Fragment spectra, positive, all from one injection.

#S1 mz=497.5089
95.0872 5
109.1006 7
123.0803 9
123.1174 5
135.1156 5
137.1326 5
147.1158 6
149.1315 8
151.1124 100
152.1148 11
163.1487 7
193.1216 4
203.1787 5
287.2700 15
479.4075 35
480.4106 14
Ion formula C31H65N2O2+; adduct and structure open. This ion alone may not settle the call. RT = 1075 s.
Peak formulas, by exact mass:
109.1006 = C8H13+
123.0803 = C8H11O+
137.1326 = C10H17+
151.1124 = C10H15O+
287.2700 = C16H35N2O2+

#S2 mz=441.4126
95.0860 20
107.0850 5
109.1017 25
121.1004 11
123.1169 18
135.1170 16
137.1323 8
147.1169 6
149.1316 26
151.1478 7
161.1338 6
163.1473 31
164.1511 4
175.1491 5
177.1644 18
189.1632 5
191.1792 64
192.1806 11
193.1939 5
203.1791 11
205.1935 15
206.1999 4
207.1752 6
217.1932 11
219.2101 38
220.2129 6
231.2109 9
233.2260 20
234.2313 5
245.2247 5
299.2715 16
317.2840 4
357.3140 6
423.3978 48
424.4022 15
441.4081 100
Ion C31H53O+, likely [M+H]+ of C31H52O; structure open. Class: Prenol lipids. RT = 1078 s.
Peak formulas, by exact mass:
95.0860 = C7H11+
107.0850 = C8H11+
109.1017 = C8H13+
137.1323 = C10H17+
151.1478 = C11H19+
177.1644 = C13H21+
189.1632 = C14H21+
191.1792 = C14H23+
207.1752 = C14H23O+
219.2101 = C16H27+
231.2109 = C17H27+
233.2260 = C17H29+
317.2840 = C22H37O+ (loss of C9H16)
357.3140 = C25H41O+ (loss of C6H12)
423.3978 = C31H51+ (loss of H2O)
441.4081 = C31H53O+ (precursor)

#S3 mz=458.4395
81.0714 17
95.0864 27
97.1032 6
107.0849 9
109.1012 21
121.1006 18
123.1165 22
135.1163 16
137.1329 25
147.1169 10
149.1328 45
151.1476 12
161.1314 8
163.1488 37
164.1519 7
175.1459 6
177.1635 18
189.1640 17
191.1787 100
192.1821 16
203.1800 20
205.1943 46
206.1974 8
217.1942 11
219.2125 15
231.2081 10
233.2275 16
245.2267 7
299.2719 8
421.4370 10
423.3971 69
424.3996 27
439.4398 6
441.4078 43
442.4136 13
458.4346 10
Ion formula C31H56NO+; adduct and structure open. RT = 1080 s.
Peak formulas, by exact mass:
95.0864 = C7H11+
107.0849 = C8H11+
109.1012 = C8H13+
137.1329 = C10H17+
151.1476 = C11H19+
177.1635 = C13H21+
189.1640 = C14H21+
191.1787 = C14H23+
205.1943 = C15H25+
217.1942 = C16H25+
233.2275 = C17H29+
245.2267 = C18H29+
299.2719 = C22H35+ (loss of C9H21NO)
423.3971 = C31H51+ (loss of H2O + NH3)
441.4078 = C31H53O+ (loss of NH3)
458.4346 = C31H56NO+ (precursor)

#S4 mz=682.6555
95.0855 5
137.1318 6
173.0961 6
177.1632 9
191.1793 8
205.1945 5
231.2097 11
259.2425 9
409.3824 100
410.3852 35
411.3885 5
Ion C46H84NO2+, likely [M+NH4]+ of C46H80O2; structure open. RT = 1080 s.
Peak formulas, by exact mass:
95.0855 = C7H11+
137.1318 = C10H17+
173.0961 = C12H13O+
177.1632 = C13H21+
191.1793 = C14H23+
205.1945 = C15H25+
231.2097 = C17H27+
259.2425 = C19H31+
409.3824 = C30H49+

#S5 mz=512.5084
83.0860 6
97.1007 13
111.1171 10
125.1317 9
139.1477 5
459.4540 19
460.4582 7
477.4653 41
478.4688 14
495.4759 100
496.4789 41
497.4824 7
Ion C32H66NO3+, likely [M+NH4]+ of C32H62O3; structure open. RT = 1092 s.
Peak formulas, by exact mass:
83.0860 = C6H11+
97.1007 = C7H13+
111.1171 = C8H15+
125.1317 = C9H17+
139.1477 = C10H19+
459.4540 = C32H59O+ (loss of 2 H2O + NH3)
477.4653 = C32H61O2+ (loss of H2O + NH3)
495.4759 = C32H63O3+ (loss of NH3)

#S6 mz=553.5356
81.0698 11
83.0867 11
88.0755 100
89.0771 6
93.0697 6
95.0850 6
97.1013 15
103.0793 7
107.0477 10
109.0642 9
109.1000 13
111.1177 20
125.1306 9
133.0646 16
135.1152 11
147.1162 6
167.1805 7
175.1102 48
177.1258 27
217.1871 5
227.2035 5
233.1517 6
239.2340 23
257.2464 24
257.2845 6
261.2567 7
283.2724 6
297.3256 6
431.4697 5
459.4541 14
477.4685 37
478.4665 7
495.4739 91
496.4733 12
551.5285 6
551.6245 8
Ion formula C34H69N2O3+; adduct and structure open. This ion alone may not settle the call. RT = 1094 s.
Peak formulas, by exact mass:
81.0698 = C6H9+
88.0755 = C4H10NO+
93.0697 = C7H9+
95.0850 = C7H11+
97.1013 = C7H13+
109.0642 = C7H9O+
111.1177 = C8H15+
133.0646 = C9H9O+
257.2464 = C16H33O2+
257.2845 = C17H37O+
261.2567 = C19H33+
297.3256 = C19H41N2+
477.4685 = C32H61O2+ (loss of C2H8N2O)
496.4733 = C31H62NO3+ (loss of C3H7N)

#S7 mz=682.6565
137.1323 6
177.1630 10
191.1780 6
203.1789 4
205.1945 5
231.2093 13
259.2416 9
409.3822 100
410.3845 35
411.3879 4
Ion C46H84NO2+, likely [M+NH4]+ of C46H80O2; structure open. RT = 1095 s.
Peak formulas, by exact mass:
137.1323 = C10H17+
177.1630 = C13H21+
205.1945 = C15H25+
259.2416 = C19H31+
409.3822 = C30H49+

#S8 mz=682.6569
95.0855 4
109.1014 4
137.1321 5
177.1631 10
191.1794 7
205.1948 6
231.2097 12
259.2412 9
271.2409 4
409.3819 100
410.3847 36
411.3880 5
Ion C46H84NO2+, likely [M+NH4]+ of C46H80O2; structure open. RT = 1096 s.
Peak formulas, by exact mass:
95.0855 = C7H11+
109.1014 = C8H13+
137.1321 = C10H17+
177.1631 = C13H21+
191.1794 = C14H23+
205.1948 = C15H25+
231.2097 = C17H27+
259.2412 = C19H31+
271.2409 = C20H31+
409.3819 = C30H49+

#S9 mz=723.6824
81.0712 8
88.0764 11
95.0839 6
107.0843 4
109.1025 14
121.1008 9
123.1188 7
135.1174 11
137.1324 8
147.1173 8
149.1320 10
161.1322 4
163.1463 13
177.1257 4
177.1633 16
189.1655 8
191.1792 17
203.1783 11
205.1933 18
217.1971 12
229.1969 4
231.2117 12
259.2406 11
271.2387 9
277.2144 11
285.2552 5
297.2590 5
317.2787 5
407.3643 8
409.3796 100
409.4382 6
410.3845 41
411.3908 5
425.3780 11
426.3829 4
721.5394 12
Ion formula C48H87N2O2+; adduct and structure open. This ion alone may not settle the call. RT = 1097 s.
Peak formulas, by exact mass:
88.0764 = C4H10NO+
137.1324 = C10H17+
161.1322 = C12H17+
177.1633 = C13H21+
191.1792 = C14H23+
231.2117 = C17H27+
271.2387 = C15H31N2O2+
297.2590 = C22H33+
407.3643 = C25H47N2O2+
409.3796 = C25H49N2O2+
425.3780 = C30H49O+

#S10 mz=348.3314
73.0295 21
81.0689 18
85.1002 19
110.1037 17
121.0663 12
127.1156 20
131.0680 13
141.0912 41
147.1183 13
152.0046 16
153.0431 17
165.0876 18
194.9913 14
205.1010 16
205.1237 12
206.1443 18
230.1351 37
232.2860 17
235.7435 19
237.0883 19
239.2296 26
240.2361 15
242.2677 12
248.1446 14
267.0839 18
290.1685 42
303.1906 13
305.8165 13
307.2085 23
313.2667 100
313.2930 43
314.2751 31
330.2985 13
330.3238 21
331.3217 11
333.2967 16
Unassigned. RT = 1103 s

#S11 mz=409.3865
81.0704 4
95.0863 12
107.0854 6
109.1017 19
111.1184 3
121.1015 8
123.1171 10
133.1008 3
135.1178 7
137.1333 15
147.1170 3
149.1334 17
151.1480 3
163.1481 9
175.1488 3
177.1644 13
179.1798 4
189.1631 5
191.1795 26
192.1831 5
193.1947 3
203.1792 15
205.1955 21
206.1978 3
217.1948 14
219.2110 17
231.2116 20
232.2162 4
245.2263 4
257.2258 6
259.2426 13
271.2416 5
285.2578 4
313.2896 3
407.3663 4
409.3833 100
Ion formula C30H49+; adduct and structure open. RT = 1107 s.
Peak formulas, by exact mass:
81.0704 = C6H9+
95.0863 = C7H11+
107.0854 = C8H11+
109.1017 = C8H13+
133.1008 = C10H13+
137.1333 = C10H17+
151.1480 = C11H19+
175.1488 = C13H19+
177.1644 = C13H21+
179.1798 = C13H23+
189.1631 = C14H21+
191.1795 = C14H23+
193.1947 = C14H25+
205.1955 = C15H25+
217.1948 = C16H25+ (loss of C14H24)
219.2110 = C16H27+ (loss of C14H22)
231.2116 = C17H27+ (loss of C13H22)
245.2263 = C18H29+ (loss of C12H20)
257.2258 = C19H29+ (loss of C11H20)
259.2426 = C19H31+ (loss of C11H18)
271.2416 = C20H31+ (loss of C10H18)
285.2578 = C21H33+ (loss of C9H16)
313.2896 = C23H37+ (loss of C7H12)
409.3833 = C30H49+ (precursor)

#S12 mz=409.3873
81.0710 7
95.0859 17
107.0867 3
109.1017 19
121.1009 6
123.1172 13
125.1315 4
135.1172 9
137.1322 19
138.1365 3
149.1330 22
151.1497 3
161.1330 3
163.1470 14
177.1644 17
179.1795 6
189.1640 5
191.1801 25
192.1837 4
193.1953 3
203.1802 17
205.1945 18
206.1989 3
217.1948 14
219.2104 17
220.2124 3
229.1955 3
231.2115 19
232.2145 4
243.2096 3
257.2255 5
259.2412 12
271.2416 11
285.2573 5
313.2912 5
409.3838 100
Ion formula C30H49+; adduct and structure open. RT = 1110 s.
Peak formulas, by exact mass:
95.0859 = C7H11+
109.1017 = C8H13+
125.1315 = C9H17+
137.1322 = C10H17+
161.1330 = C12H17+
177.1644 = C13H21+
179.1795 = C13H23+
189.1640 = C14H21+
191.1801 = C14H23+
193.1953 = C14H25+
205.1945 = C15H25+
217.1948 = C16H25+ (loss of C14H24)
219.2104 = C16H27+ (loss of C14H22)
229.1955 = C17H25+ (loss of C13H24)
231.2115 = C17H27+ (loss of C13H22)
243.2096 = C18H27+ (loss of C12H22)
257.2255 = C19H29+ (loss of C11H20)
259.2412 = C19H31+ (loss of C11H18)
271.2416 = C20H31+ (loss of C10H18)
285.2573 = C21H33+ (loss of C9H16)
409.3838 = C30H49+ (precursor)

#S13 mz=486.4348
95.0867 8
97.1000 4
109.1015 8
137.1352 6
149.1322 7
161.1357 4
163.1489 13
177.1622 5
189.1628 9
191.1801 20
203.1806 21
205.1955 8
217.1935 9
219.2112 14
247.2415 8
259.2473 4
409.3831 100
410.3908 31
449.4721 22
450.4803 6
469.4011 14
Ion C32H56NO2+, likely [M+NH4]+ of C32H52O2; structure open. Class: Prenol lipids. RT = 1113 s.
Peak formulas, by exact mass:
109.1015 = C8H13+
189.1628 = C14H21+
191.1801 = C14H23+
205.1955 = C15H25+
219.2112 = C16H27+
247.2415 = C18H31+
409.3831 = C30H49+ (loss of C2H7NO2)
410.3908 = C30H50+•
Ranked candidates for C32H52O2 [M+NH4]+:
lupeol acetate, C=C(C)C1CCC2(C)CCC3(C)C(CCC4C5(C)CCC(OC(C)=O)C(C)(C)C5CCC43C)C12 0.18
taraxasterol acetate, C=C1CCC2(C)CCC3(C)C(CCC4C5(C)CCC(OC(C)=O)C(C)(C)C5CCC43C)C2C1C 0.12
Germanicol acetate, CC(=O)OC1CCC2(C)C(CCC3(C)C2CCC2C4=CC(C)(C)CCC4(C)CCC23C)C1(C)C 0.09
something else 0.61

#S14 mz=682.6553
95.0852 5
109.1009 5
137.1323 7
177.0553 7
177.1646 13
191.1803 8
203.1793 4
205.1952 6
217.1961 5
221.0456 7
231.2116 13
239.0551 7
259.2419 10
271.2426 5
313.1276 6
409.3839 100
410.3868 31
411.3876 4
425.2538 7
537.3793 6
Ion C46H84NO2+, likely [M+NH4]+ of C46H80O2; structure open. RT = 1116 s.
Peak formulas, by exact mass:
95.0852 = C7H11+
109.1009 = C8H13+
137.1323 = C10H17+
177.1646 = C13H21+
191.1803 = C14H23+
205.1952 = C15H25+
217.1961 = C16H25+
231.2116 = C17H27+
259.2419 = C19H31+
271.2426 = C20H31+
409.3839 = C30H49+

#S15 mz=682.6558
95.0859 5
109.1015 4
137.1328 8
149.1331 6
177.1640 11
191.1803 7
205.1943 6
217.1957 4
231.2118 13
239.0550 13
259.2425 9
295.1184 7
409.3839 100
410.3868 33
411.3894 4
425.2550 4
Ion C46H84NO2+, likely [M+NH4]+ of C46H80O2; structure open. RT = 1121 s.
Peak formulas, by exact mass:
95.0859 = C7H11+
109.1015 = C8H13+
137.1328 = C10H17+
177.1640 = C13H21+
191.1803 = C14H23+
205.1943 = C15H25+
217.1957 = C16H25+
231.2118 = C17H27+
259.2425 = C19H31+
409.3839 = C30H49+

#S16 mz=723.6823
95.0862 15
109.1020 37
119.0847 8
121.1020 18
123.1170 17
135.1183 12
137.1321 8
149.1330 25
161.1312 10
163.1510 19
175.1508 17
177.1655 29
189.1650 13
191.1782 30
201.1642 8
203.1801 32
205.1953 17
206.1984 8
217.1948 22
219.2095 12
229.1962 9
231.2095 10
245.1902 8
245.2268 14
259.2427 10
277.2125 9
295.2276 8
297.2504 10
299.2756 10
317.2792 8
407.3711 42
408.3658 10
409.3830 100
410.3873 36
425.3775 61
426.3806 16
Ion formula C48H87N2O2+; adduct and structure open. This ion alone may not settle the call. RT = 1125 s.
Peak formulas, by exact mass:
95.0862 = C7H11+
109.1020 = C8H13+
119.0847 = C9H11+
137.1321 = C10H17+
201.1642 = C15H21+
205.1953 = C15H25+
217.1948 = C16H25+
229.1962 = C17H25+
245.1902 = C17H25O+
245.2268 = C18H29+
259.2427 = C19H31+
409.3830 = C30H49+
425.3775 = C30H49O+

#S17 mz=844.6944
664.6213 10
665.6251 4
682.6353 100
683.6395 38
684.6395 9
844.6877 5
Ion C48H94NO10+, likely [M+H]+ of C48H93NO10; structure open. Class: Sphingolipids. RT = 1127 s.
Peak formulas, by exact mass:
664.6213 = C42H82NO4+ (loss of C6H12O6)
682.6353 = C42H84NO5+ (loss of C6H10O5)
844.6877 = C48H94NO10+ (precursor)

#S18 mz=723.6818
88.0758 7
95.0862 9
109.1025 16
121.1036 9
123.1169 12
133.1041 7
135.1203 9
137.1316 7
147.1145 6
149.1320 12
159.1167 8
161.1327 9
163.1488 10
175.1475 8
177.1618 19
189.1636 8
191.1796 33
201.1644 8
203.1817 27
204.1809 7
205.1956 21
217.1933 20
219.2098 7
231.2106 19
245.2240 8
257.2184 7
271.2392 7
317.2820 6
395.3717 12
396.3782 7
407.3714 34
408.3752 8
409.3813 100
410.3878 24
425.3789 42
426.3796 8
Ion formula C48H87N2O2+; adduct and structure open. This ion alone may not settle the call. RT = 1129 s.
Peak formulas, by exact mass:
88.0758 = C4H10NO+
95.0862 = C7H11+
137.1316 = C10H17+
159.1167 = C12H15+
161.1327 = C12H17+
175.1475 = C13H19+
189.1636 = C14H21+
191.1796 = C14H23+
201.1644 = C15H21+
205.1956 = C15H25+
219.2098 = C16H27+
231.2106 = C17H27+
271.2392 = C15H31N2O2+
409.3813 = C30H49+
425.3789 = C30H49O+

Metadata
Sample origin: Euphorbia hyssopifolia
Acquired on: Maxis II q-TOF
Preparation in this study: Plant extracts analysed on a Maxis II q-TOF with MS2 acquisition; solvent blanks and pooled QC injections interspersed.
Material: stem
Title: Various plant parts
MassIVE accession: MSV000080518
